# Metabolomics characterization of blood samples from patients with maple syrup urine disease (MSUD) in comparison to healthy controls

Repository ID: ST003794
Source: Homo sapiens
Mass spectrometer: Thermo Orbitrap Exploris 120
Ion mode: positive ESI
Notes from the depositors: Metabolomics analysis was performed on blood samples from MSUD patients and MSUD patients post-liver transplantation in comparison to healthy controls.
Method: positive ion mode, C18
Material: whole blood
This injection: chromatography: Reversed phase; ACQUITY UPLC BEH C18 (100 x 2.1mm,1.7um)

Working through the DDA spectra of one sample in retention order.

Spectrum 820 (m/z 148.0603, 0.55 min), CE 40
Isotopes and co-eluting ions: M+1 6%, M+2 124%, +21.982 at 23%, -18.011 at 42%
strong (>30%): 84.0447 [C4H6NO+]
medium (5-30%): 102.0551 [C4H8NO2+] 130.0496 [C5H8NO3+] 121.0268 85.0482 65.0388
weak (<5%): 56.0501 [C3H6N+] 148.0612 [C5H10NO4+ (precursor)] 85.0850
ID: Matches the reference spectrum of glutamic acid. Formula C5H9NO4, ion [M+H]+, structure NC(CCC(=O)O)C(=O)O.

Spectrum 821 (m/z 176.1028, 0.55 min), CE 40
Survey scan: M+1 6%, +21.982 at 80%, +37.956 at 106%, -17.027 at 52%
strong (>30%): 159.0761 [C6H11N2O3+] 70.0656 [C4H8N+] 113.0710 [C5H9N2O+]
medium (5-30%): 115.0865 [C5H11N2O+] 114.0552 [C5H8NO2+] 116.0706 [C5H10NO2+ from *CCCC(N)C(=O)O] 159.9980 160.0792
weak (<5%): 71.0690 114.0743 159.0159
ID: Level 2: Citrulline | C6H13N3O3 | [M+H]+ | NC(=O)NCCCC(N)C(=O)O

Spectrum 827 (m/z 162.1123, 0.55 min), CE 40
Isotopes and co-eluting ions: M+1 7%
strong (>30%): 162.1120 [C7H16NO3+ (precursor)] 103.0391 [C4H7O3+]
medium (5-30%): 60.0813 [C3H10N+] 85.0287 [C4H5O2+] 102.0915 [C5H12NO+]
weak (<5%): 57.0340 [C3H5O+] 84.0447 [C4H6NO+] 104.0424
ID: Ion formula C7H16NO3+; adduct and structure open.

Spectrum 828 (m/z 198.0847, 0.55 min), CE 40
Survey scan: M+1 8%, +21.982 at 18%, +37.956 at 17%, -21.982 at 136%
strong (>30%): 198.0843 [C6H13N3NaO3+ (precursor)] 153.0632 [C5H10N2NaO2+] 138.0521 [C5H9NNaO2+]
medium (5-30%): 181.0579 [C6H10N2NaO3+] 155.0786 [C5H12N2NaO2+]
weak (<5%): 156.9742 69.0700 180.0748 [C6H11N3NaO2+] 154.0665 153.0915 137.0680 [C5H10N2NaO+] 139.0561 182.0605
ID: Level 2: Citrulline | C6H13N3O3 | [M+Na]+ | NC(=O)NCCCC(N)C(=O)O

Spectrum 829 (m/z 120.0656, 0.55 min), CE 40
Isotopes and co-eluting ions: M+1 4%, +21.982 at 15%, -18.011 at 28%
strong (>30%): 74.0604 [C3H8NO+] 56.0500 [C3H6N+]
medium (5-30%): 102.0551 [C4H8NO2+] 57.0340 [C3H5O+]
weak (<5%): 84.0447 [C4H6NO+] 72.0811 120.0662 [C4H10NO3+ (precursor)] 75.0639 103.0548
ID: Likely formula C4H9NO3 ([M+H]+, ion C4H10NO3+).
Candidates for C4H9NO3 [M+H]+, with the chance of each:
  16% threonine, CC(O)C(N)C(=O)O
  84% something else

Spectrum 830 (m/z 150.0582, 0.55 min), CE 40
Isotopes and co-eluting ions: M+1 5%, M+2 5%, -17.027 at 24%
strong (>30%): 56.0500 [C3H6N+] 104.0530 [C4H10NS+] 133.0316 [C5H9O2S+] 61.0111 [C2H5S+]
medium (5-30%): 102.0551 [C4H8NO2+] 150.0566 87.0266 [C4H7S+] 74.0240 [C2H4NO2+] 74.0605 [C3H8NO+]
weak (<5%): 84.0447 [C4H6NO+] 134.0347 128.0191 105.0552 120.0030
ID: [M+H]+ of Methionine (C5H11NO2S); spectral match. CSCCC(N)C(=O)O

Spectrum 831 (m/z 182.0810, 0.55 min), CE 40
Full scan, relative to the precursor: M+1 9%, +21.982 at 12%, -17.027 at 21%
strong (>30%): 136.0754 [C8H10NO+] 165.0542 [C9H9O3+] 123.0439 [C7H7O2+] 119.0491 [C8H7O+]
medium (5-30%): 91.0545 [C7H7+] 147.0437 [C9H7O2+] 95.0493 [C6H7O+] 105.0335 [C7H5O+] 137.0789 182.0810 [C9H12NO3+ (precursor)]
weak (<5%): 166.0579
ID: Ion formula C9H12NO3+; adduct and structure open.

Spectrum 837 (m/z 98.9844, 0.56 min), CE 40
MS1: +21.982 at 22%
strong (>30%): 98.9843 [H4O4P+ (precursor)]
weak (<5%): 80.9740 [H2O3P+] 72.0449
ID: Ion formula H4O4P+; adduct and structure open. Possibly formed in the source.

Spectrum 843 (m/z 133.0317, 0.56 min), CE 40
strong (>30%): 87.0266 [C4H7S+] 74.0241 61.0112 [C2H5S+] 133.0316 [C5H9O2S+ (precursor)] 88.0398
medium (5-30%): 88.0212 87.0553 85.0288 [C4H5O2+] 58.9955 [C2H3S+] 116.0341 91.0592 85.0111 [C4H5S+] 105.0009 [C3H5O2S+] 70.0657 75.0270 90.0552 70.0289 105.0364 [C4H9OS+] 57.0339 [C3H5O+]
weak (<5%): 53.0391 [C4H5+] 74.9902 74.0602 77.0055
ID: Ion formula C5H9O2S+; adduct and structure open. Another ion of the same compound would help confirm this.

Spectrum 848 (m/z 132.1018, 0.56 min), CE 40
strong (>30%): 90.0552 [C3H8NO2+] 87.0266
medium (5-30%): 61.0111 74.0241 [C2H4NO2+] 86.0967 [C5H12N+] 87.0554 85.0287
weak (<5%): 58.9955 91.0593
ID: Likely formula C6H13NO2 ([M+H]+, ion C6H14NO2+). Likely class: Carboxylic acids and derivatives.
Candidates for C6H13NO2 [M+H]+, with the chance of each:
  5% 2-(propan-2-ylamino)propanoic acid, CC(C)NC(C)C(=O)O
  5% Leucine, CC(C)CC(N)C(=O)O
  90% something else

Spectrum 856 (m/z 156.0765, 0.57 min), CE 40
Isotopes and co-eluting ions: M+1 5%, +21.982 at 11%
strong (>30%): 110.0713 [C5H8N3+ histidine immonium]
medium (5-30%): 156.0762 [C6H10N3O2+ (precursor)] 83.0607 [C4H7N2+ from *Cc1cnc[nH]1] 95.0606 [C5H7N2+]
weak (<5%): 111.0747 93.0450 [C5H5N2+]
ID: [M+H]+, C6H9N3O2, NC(Cc1cnc[nH]1)C(=O)O, histidine [level 2]

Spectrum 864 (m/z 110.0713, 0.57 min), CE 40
strong (>30%): 110.0716 [C5H8N3+ (precursor)] 83.0606 [C4H7N2+] 93.0449 [C5H5N2+]
medium (5-30%): 68.9826 86.9930 56.0499 [C3H6N+] 69.0706 82.0141 100.0240 105.0035
weak (<5%): 81.0450 [C4H5N2+] 55.0549 [C4H7+] 82.0527 84.0637
ID: Ion formula C5H8N3+; adduct and structure open. Possibly formed in the source.

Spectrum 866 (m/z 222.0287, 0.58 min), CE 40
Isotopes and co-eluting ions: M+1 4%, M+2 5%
strong (>30%): 222.0288 [C5H14KNO4P+ (precursor)] 162.9553 [C2H5KO4P+] 86.0967 [C5H12N+]
medium (5-30%): 104.1073 [C5H14NO+ choline]
weak (<5%): 164.9305 71.0735 156.9750 179.9902
ID: C5H14NO4P, seen as [M+K]+; assigned to Phosphocholine, C[N+](C)(C)CCOP(=O)([O-])O.
Candidates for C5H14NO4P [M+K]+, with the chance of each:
  91% Phosphocholine, C[N+](C)(C)CCOP(=O)([O-])O
  9% something else

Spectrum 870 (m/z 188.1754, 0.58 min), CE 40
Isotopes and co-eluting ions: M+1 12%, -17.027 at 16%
strong (>30%): 72.0812 [C4H10N+ from *CCCCN] 100.0758 [C5H10NO+ from *CCCNC(C)=O]
medium (5-30%): 171.1487 [C9H19N2O+] 188.1753 [C9H22N3O+ (precursor)] 117.1021 [C5H13N2O+ from *NCCCNC(C)=O] 70.0655 [C4H8N+] 86.0967 [C5H12N+] 84.0808 [C5H10N+]
weak (<5%): 73.0849 72.0453 [C3H6NO+] 86.9931 101.0793 116.0708
ID: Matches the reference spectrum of N1-Acetylspermidine. Formula C9H21N3O, ion [M+H]+, structure CC(=O)NCCCNCCCCN.

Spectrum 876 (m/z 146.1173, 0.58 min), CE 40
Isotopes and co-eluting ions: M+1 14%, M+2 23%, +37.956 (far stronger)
strong (>30%): 84.0447 [C4H6NO+] 84.0811 [C5H10N+] 130.0499 87.0443 [C4H7O2+] 119.0492
medium (5-30%): 146.1171 [C7H16NO2+ (precursor)] 130.0849 60.0813 [C3H10N+] 91.0545 72.0810 [C4H10N+]
weak (<5%): 101.0705 56.0499 [C3H6N+] 103.0538 100.0213 112.1123
ID: Ion formula C7H16NO2+; adduct and structure open.

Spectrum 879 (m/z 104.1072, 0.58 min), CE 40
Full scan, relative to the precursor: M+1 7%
strong (>30%): 104.1071 [C5H14NO+ (precursor)] 60.0812 [C3H10N+]
weak (<5%): 58.0656 [C3H8N+] 61.0111 61.0844
ID: Ion formula C5H14NO+; adduct and structure open. Possibly formed in the source.

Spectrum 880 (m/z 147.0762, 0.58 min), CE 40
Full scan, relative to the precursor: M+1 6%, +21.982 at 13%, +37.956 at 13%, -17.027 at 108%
strong (>30%): 84.0447 [C4H6NO+]
medium (5-30%): 130.0498 [C5H8NO3+] 102.0551 [C4H8NO2+] 84.0811 119.0491
weak (<5%): 56.0500 [C3H6N+] 91.0545 130.0834
ID: Glutamine, C5H10N2O3, [M+H]+, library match (level 2). SMILES C(=O)(O)C(N)CCC(=N)O

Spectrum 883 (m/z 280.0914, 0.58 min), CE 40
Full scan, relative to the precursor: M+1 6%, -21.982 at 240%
strong (>30%): 221.0180 [C5H11NaO6P+ from *CCOP(=O)([O-])OCC(O)CO] 280.0914 [C8H20NNaO6P+ (precursor)] 104.1071 [C5H14NO+ choline]
medium (5-30%): 149.0231 86.0967 [C5H12N+] 222.0266
weak (<5%): 105.1101
ID: Level 2: Glycero-3-phosphocholine | C8H20NO6P | [M+Na]+ | C[N+](C)(C)CCOP(=O)([O-])OCC(O)CO
